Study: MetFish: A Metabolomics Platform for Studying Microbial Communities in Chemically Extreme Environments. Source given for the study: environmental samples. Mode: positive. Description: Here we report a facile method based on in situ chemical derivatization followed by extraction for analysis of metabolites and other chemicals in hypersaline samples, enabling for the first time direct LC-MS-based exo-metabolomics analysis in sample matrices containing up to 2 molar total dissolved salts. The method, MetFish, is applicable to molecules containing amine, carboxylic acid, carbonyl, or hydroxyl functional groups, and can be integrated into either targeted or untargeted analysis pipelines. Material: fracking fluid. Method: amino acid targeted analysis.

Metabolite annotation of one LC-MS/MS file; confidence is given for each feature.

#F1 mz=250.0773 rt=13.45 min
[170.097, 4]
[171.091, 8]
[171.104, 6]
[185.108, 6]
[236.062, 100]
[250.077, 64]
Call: No annotation.

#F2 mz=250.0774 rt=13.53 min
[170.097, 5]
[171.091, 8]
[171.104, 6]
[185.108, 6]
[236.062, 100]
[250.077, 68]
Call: Not annotated.

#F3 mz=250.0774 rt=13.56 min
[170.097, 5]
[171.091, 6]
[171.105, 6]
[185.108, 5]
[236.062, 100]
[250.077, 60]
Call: No confident match or formula.

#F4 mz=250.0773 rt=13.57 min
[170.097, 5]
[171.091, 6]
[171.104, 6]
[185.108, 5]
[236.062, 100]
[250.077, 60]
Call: Unknown.

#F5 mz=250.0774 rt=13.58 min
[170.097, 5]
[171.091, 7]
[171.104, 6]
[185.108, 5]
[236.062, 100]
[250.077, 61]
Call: Not annotated.

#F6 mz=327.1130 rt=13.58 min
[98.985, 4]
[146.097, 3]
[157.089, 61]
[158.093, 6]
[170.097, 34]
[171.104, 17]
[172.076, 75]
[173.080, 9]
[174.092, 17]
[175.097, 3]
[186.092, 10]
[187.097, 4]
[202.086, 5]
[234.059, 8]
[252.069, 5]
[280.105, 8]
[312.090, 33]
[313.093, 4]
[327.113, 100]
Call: Formula C21H14N2O2 ([M+H]+), rings plus double bonds: 16. No structure assigned.
Peaks: 327.113 precursor | 312.090 C20H12N2O2+• | 172.076 C11H10NO+

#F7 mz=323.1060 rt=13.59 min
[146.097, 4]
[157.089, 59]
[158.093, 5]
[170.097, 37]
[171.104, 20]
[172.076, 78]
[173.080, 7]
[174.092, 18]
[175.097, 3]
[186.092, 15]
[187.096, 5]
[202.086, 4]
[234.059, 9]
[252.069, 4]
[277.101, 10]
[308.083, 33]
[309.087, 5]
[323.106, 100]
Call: Ion C15H19N2O4S+, likely [M+H]+ of C15H18N2O4S; structure open. Likely class: Naphthalenes.
Peaks: 323.106 precursor | 308.083 C14H16N2O4S+• | 234.059 C12H12NO2S+ loss of C3H7NO2 | 202.086 C12H12NO2+ | 186.092 C12H12NO+ | 174.092 C11H12NO+ | 172.076 C11H10NO+ | 157.089 C11H11N+• | 146.097 C10H12N+
Possible structures for C15H18N2O4S [M+H]+ (probability): 0.40 CN(C)c1cccc2c(S(=O)(=O)N(C)CC(=O)O)cccc12 | 0.19 CC(NS(=O)(=O)c1cccc2c(N(C)C)cccc12)C(=O)O | 0.41 none of these

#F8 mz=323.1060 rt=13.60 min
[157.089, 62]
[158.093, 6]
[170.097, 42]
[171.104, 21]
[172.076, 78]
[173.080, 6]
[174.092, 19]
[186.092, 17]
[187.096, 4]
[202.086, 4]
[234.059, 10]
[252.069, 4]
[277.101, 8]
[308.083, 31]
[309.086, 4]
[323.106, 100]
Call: Ion C15H19N2O4S+, likely [M+H]+ of C15H18N2O4S; structure open. Likely class: Naphthalenes.
Peaks: 323.106 precursor | 277.101 C14H17N2O2S+ loss of CH2O2 | 252.069 C12H14NO3S+ loss of C3H5NO | 234.059 C12H12NO2S+ loss of C3H7NO2 | 202.086 C12H12NO2+ | 186.092 C12H12NO+ | 174.092 C11H12NO+ | 172.076 C11H10NO+ | 157.089 C11H11N+•
Possible structures for C15H18N2O4S [M+H]+ (probability): 0.40 CN(C)c1cccc2c(S(=O)(=O)N(C)CC(=O)O)cccc12 | 0.19 CC(NS(=O)(=O)c1cccc2c(N(C)C)cccc12)C(=O)O | 0.41 none of these

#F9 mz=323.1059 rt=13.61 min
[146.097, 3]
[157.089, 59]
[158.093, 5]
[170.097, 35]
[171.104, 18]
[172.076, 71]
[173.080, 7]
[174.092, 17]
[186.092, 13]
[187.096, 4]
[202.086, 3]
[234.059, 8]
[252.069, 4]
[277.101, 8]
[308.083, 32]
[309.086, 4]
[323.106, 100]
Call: Ion C15H19N2O4S+, likely [M+H]+ of C15H18N2O4S; structure open. Likely class: Naphthalenes.
Peaks: 323.106 precursor | 308.083 C14H16N2O4S+• | 277.101 C14H17N2O2S+ loss of CH2O2 | 252.069 C12H14NO3S+ loss of C3H5NO | 234.059 C12H12NO2S+ loss of C3H7NO2 | 202.086 C12H12NO2+ | 186.092 C12H12NO+ | 174.092 C11H12NO+ | 172.076 C11H10NO+ | 157.089 C11H11N+•
Possible structures for C15H18N2O4S [M+H]+ (probability): 0.40 CN(C)c1cccc2c(S(=O)(=O)N(C)CC(=O)O)cccc12 | 0.19 CC(NS(=O)(=O)c1cccc2c(N(C)C)cccc12)C(=O)O | 0.41 none of these

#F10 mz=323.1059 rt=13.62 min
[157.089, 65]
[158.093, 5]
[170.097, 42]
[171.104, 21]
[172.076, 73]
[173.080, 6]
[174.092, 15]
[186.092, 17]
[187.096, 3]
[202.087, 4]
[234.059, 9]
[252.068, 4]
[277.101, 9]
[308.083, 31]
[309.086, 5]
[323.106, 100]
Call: Ion C15H19N2O4S+, likely [M+H]+ of C15H18N2O4S; structure open. Likely class: Naphthalenes.
Peaks: 323.106 precursor | 308.083 C14H16N2O4S+• | 277.101 C14H17N2O2S+ loss of CH2O2 | 234.059 C12H12NO2S+ loss of C3H7NO2 | 202.087 C12H12NO2+ | 186.092 C12H12NO+ | 174.092 C11H12NO+ | 172.076 C11H10NO+ | 157.089 C11H11N+•
Possible structures for C15H18N2O4S [M+H]+ (probability): 0.40 CN(C)c1cccc2c(S(=O)(=O)N(C)CC(=O)O)cccc12 | 0.19 CC(NS(=O)(=O)c1cccc2c(N(C)C)cccc12)C(=O)O | 0.41 none of these

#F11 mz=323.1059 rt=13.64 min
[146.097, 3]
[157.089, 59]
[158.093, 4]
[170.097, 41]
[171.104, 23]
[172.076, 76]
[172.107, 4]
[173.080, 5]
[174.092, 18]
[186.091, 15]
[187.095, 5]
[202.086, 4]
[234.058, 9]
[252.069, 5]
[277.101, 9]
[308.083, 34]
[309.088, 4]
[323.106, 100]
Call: Ion C15H19N2O4S+, likely [M+H]+ of C15H18N2O4S; structure open.
Peaks: 323.106 precursor | 277.101 C14H17N2O2S+ loss of CH2O2 | 252.069 C12H14NO3S+ loss of C3H5NO | 202.086 C12H12NO2+ | 186.091 C12H12NO+ | 174.092 C11H12NO+ | 172.076 C11H10NO+ | 157.089 C11H11N+•
Possible structures for C15H18N2O4S [M+H]+ (probability): 0.40 CN(C)c1cccc2c(S(=O)(=O)N(C)CC(=O)O)cccc12 | 0.19 CC(NS(=O)(=O)c1cccc2c(N(C)C)cccc12)C(=O)O | 0.41 none of these

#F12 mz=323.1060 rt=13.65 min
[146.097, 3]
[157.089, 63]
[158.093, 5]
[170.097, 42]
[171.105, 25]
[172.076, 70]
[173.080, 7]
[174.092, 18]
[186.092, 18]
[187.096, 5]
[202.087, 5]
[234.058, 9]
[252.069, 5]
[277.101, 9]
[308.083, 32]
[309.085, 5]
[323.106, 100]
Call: Ion C15H19N2O4S+, likely [M+H]+ of C15H18N2O4S; structure open. Likely class: Naphthalenes.
Peaks: 323.106 precursor | 308.083 C14H16N2O4S+• | 277.101 C14H17N2O2S+ loss of CH2O2 | 202.087 C12H12NO2+ | 186.092 C12H12NO+ | 174.092 C11H12NO+ | 172.076 C11H10NO+ | 157.089 C11H11N+•
Possible structures for C15H18N2O4S [M+H]+ (probability): 0.40 CN(C)c1cccc2c(S(=O)(=O)N(C)CC(=O)O)cccc12 | 0.19 CC(NS(=O)(=O)c1cccc2c(N(C)C)cccc12)C(=O)O | 0.41 none of these

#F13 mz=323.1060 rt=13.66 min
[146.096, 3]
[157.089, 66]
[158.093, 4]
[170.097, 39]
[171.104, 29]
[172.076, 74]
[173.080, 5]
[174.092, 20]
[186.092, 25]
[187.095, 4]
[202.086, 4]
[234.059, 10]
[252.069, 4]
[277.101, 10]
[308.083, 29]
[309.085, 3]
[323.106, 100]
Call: Ion C15H19N2O4S+, likely [M+H]+ of C15H18N2O4S; structure open. Likely class: Naphthalenes.
Peaks: 323.106 precursor | 308.083 C14H16N2O4S+• | 277.101 C14H17N2O2S+ loss of CH2O2 | 234.059 C12H12NO2S+ loss of C3H7NO2 | 202.086 C12H12NO2+ | 186.092 C12H12NO+ | 174.092 C11H12NO+ | 172.076 C11H10NO+ | 157.089 C11H11N+• | 146.096 C10H12N+
Possible structures for C15H18N2O4S [M+H]+ (probability): 0.40 CN(C)c1cccc2c(S(=O)(=O)N(C)CC(=O)O)cccc12 | 0.19 CC(NS(=O)(=O)c1cccc2c(N(C)C)cccc12)C(=O)O | 0.41 none of these

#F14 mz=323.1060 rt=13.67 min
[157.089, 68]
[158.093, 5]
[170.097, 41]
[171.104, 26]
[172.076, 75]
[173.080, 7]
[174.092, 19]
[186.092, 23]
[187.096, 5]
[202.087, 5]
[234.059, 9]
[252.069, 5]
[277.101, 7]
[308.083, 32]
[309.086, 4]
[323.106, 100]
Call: Ion C15H19N2O4S+, likely [M+H]+ of C15H18N2O4S; structure open. Likely class: Naphthalenes.
Peaks: 323.106 precursor | 308.083 C14H16N2O4S+• | 277.101 C14H17N2O2S+ loss of CH2O2 | 252.069 C12H14NO3S+ loss of C3H5NO | 234.059 C12H12NO2S+ loss of C3H7NO2 | 202.087 C12H12NO2+ | 186.092 C12H12NO+ | 174.092 C11H12NO+ | 172.076 C11H10NO+ | 157.089 C11H11N+•
Possible structures for C15H18N2O4S [M+H]+ (probability): 0.40 CN(C)c1cccc2c(S(=O)(=O)N(C)CC(=O)O)cccc12 | 0.19 CC(NS(=O)(=O)c1cccc2c(N(C)C)cccc12)C(=O)O | 0.41 none of these

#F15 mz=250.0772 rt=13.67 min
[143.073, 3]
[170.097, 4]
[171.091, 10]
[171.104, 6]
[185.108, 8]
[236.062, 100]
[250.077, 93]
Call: No confident match or formula.

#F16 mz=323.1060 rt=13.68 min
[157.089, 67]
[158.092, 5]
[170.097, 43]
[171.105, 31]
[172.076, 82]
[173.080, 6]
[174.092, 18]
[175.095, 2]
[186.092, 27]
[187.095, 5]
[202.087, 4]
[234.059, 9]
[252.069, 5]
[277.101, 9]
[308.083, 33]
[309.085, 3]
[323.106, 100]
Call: Ion C15H19N2O4S+, likely [M+H]+ of C15H18N2O4S; structure open. Likely class: Naphthalenes.
Peaks: 323.106 precursor | 277.101 C14H17N2O2S+ loss of CH2O2 | 234.059 C12H12NO2S+ loss of C3H7NO2 | 202.087 C12H12NO2+ | 186.092 C12H12NO+ | 174.092 C11H12NO+ | 172.076 C11H10NO+ | 157.089 C11H11N+•
Possible structures for C15H18N2O4S [M+H]+ (probability): 0.40 CN(C)c1cccc2c(S(=O)(=O)N(C)CC(=O)O)cccc12 | 0.19 CC(NS(=O)(=O)c1cccc2c(N(C)C)cccc12)C(=O)O | 0.41 none of these

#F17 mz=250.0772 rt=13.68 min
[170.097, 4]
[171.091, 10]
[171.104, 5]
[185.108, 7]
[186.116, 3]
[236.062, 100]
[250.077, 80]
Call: Not annotated.

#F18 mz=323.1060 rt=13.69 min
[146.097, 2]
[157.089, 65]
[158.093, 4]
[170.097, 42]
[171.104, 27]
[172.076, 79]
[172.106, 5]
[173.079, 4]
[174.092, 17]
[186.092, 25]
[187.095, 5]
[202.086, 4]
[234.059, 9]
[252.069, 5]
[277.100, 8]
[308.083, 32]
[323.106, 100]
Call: Ion C15H19N2O4S+, likely [M+H]+ of C15H18N2O4S; structure open. Likely class: Naphthalenes.
Peaks: 323.106 precursor | 308.083 C14H16N2O4S+• | 252.069 C12H14NO3S+ loss of C3H5NO | 234.059 C12H12NO2S+ loss of C3H7NO2 | 186.092 C12H12NO+ | 174.092 C11H12NO+ | 172.076 C11H10NO+ | 157.089 C11H11N+•
Possible structures for C15H18N2O4S [M+H]+ (probability): 0.40 CN(C)c1cccc2c(S(=O)(=O)N(C)CC(=O)O)cccc12 | 0.19 CC(NS(=O)(=O)c1cccc2c(N(C)C)cccc12)C(=O)O | 0.41 none of these

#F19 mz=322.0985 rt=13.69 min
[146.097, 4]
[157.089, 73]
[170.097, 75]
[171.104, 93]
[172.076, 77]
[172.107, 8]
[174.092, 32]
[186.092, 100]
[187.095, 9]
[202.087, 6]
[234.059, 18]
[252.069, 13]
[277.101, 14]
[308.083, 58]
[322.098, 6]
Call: No annotation.

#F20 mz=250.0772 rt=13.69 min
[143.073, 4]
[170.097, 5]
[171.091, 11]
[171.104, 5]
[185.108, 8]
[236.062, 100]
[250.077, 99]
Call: Unassigned.

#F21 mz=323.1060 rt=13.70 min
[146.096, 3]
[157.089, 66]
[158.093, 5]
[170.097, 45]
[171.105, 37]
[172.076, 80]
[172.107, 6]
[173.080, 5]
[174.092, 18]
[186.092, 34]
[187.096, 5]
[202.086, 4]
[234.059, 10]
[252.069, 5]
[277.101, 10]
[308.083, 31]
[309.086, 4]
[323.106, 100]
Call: Ion C15H19N2O4S+, likely [M+H]+ of C15H18N2O4S; structure open.
Peaks: 323.106 precursor | 277.101 C14H17N2O2S+ loss of CH2O2 | 252.069 C12H14NO3S+ loss of C3H5NO | 234.059 C12H12NO2S+ loss of C3H7NO2 | 202.086 C12H12NO2+ | 186.092 C12H12NO+ | 174.092 C11H12NO+ | 172.076 C11H10NO+ | 157.089 C11H11N+• | 146.096 C10H12N+
Possible structures for C15H18N2O4S [M+H]+ (probability): 0.40 CN(C)c1cccc2c(S(=O)(=O)N(C)CC(=O)O)cccc12 | 0.19 CC(NS(=O)(=O)c1cccc2c(N(C)C)cccc12)C(=O)O | 0.41 none of these

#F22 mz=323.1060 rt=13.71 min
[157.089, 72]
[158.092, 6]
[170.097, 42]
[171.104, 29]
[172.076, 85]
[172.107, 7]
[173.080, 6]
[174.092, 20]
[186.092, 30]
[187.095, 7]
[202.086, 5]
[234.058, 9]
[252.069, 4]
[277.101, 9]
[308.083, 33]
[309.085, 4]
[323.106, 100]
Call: Ion C15H19N2O4S+, likely [M+H]+ of C15H18N2O4S; structure open. Likely class: Naphthalenes.
Peaks: 323.106 precursor | 308.083 C14H16N2O4S+• | 277.101 C14H17N2O2S+ loss of CH2O2 | 252.069 C12H14NO3S+ loss of C3H5NO | 234.058 C12H12NO2S+ loss of C3H7NO2 | 202.086 C12H12NO2+ | 186.092 C12H12NO+ | 174.092 C11H12NO+ | 172.076 C11H10NO+ | 157.089 C11H11N+•
Possible structures for C15H18N2O4S [M+H]+ (probability): 0.40 CN(C)c1cccc2c(S(=O)(=O)N(C)CC(=O)O)cccc12 | 0.19 CC(NS(=O)(=O)c1cccc2c(N(C)C)cccc12)C(=O)O | 0.41 none of these
